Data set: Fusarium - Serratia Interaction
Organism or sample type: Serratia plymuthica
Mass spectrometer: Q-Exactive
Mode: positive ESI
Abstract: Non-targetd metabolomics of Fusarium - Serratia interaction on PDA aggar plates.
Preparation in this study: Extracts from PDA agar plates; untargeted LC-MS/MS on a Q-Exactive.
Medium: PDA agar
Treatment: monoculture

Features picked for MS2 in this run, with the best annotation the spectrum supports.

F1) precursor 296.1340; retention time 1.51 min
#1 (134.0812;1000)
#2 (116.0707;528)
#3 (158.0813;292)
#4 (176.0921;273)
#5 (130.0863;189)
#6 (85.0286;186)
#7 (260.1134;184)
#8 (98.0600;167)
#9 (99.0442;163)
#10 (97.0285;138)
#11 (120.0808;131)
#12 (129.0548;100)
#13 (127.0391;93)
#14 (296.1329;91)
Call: Likely formula C11H21NO8 ([M+H]+, ion C11H22NO8+).

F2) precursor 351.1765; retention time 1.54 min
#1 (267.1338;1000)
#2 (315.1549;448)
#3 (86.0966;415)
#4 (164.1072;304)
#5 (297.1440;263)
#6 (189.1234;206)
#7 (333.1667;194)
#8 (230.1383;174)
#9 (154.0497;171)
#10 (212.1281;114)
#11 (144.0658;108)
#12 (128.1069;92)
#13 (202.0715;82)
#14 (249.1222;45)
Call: Likely formula C14H26N2O8 ([M+H]+, ion C14H27N2O8+).
Chance of each structure for C14H26N2O8 [M+H]+: CC(C)CC(NCC(=O)C(O)C(O)C(O)CO)C(=O)NCC(=O)O (in silico) 0.10; CC(C)CC(NC(C=O)C(O)C(O)C(O)CO)C(=O)NCC(=O)O (in silico) 0.03; other 0.87

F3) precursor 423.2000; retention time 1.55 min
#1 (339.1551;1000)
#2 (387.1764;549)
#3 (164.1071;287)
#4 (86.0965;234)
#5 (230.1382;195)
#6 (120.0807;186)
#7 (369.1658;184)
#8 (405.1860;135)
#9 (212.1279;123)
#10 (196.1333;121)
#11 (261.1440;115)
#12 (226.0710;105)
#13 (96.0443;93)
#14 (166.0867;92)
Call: Likely formula C17H30N2O10 ([M+H]+, ion C17H31N2O10+).
Chance of each structure for C17H30N2O10 [M+H]+: N-Fructosyl isoleucylglutamate, CCC(C)C(NCC1(O)OCC(O)C(O)C1O)C(=O)NC(CCC(=O)O)C(=O)O 0.14; CC(C)CC(NCC(=O)C(O)C(O)C(O)CO)C(=O)NC(CCC(=O)O)C(=O)O (in silico) 0.10; other 0.76

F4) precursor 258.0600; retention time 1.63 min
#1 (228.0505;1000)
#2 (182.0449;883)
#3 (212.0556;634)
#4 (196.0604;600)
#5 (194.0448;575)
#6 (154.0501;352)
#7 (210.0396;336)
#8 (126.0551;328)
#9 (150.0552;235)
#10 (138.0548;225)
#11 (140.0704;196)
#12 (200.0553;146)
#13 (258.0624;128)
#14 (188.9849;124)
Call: Ion formula probably C10H12NO7+.

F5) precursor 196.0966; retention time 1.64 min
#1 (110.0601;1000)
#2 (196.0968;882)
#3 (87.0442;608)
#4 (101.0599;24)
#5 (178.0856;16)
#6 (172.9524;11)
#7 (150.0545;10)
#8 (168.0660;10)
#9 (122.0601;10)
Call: Ion formula C10H14NO3+; adduct and structure open.
